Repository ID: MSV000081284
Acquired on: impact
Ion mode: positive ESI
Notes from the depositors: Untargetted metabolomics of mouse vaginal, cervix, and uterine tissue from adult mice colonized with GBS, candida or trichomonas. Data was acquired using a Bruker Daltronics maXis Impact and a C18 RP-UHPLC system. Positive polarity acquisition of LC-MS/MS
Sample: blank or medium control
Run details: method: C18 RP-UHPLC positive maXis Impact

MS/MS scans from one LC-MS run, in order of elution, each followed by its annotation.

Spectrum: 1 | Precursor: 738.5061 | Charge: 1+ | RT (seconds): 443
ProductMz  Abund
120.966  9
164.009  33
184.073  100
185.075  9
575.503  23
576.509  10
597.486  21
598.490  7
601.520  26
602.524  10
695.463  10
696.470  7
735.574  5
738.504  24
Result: Composition C39H74NNaO8P+; not identified further. Class: Glycerophospholipids.
Peak assignments: 164.009 = C2H8NNaO4P+; 597.486 = C37H66NaO4+ (C2H8NO4P lost); 601.520 = C37H70NaO4+ (C2H4NO4P lost); 695.463 = C37H69NaO8P+ (C2H5N lost); 738.504 = precursor

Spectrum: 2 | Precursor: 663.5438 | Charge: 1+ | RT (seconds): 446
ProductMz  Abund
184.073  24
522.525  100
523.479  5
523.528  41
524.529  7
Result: Composition C36H76N2O6P+; not identified further. Class: Organic phosphoric acids and derivatives.
Peak assignments: 522.525 = C34H68NO2+ (C2H8NO4P lost)

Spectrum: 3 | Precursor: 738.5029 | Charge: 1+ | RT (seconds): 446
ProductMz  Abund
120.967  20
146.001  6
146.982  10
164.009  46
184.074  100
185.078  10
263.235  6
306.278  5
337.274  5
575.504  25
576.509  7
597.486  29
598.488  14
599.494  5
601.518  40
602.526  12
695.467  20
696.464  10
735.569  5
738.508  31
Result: Composition C39H74NNaO8P+; not identified further. Class: Glycerophospholipids.
Peak assignments: 146.001 = C4H5NO3P+; 146.982 = C2H5NaO4P+; 164.009 = C2H8NNaO4P+; 263.235 = C16H32NaO+; 597.486 = C37H66NaO4+ (C2H8NO4P lost); 601.518 = C37H70NaO4+ (C2H4NO4P lost); 602.526 = C35H73NO4P+ (C4HNaO4 lost); 695.467 = C37H69NaO8P+ (C2H5N lost); 738.508 = precursor

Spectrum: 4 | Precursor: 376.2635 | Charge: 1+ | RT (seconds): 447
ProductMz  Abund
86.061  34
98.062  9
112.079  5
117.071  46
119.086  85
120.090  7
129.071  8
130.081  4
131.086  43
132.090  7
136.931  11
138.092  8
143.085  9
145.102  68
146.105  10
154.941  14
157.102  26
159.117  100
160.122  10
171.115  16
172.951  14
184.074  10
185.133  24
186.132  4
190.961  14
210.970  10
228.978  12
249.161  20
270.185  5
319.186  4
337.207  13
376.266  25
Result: Composition C26H34NO+; not identified further.
Peak assignments: 117.071 = C9H9+; 119.086 = C9H11+; 129.071 = C10H9+; 131.086 = C10H11+; 138.092 = C8H12NO+; 143.085 = C11H11+; 145.102 = C11H13+; 157.102 = C12H13+; 159.117 = C12H15+; 185.133 = C14H17+ (C12H17NO lost); 270.185 = C18H24NO+ (C8H10 lost); 376.266 = precursor

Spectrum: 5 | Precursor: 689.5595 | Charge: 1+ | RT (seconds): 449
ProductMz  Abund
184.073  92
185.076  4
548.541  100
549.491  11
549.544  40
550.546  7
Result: Composition C38H78N2O6P+; not identified further. Class: Organic phosphoric acids and derivatives.
Peak assignments: 548.541 = C36H70NO2+ (C2H8NO4P lost)
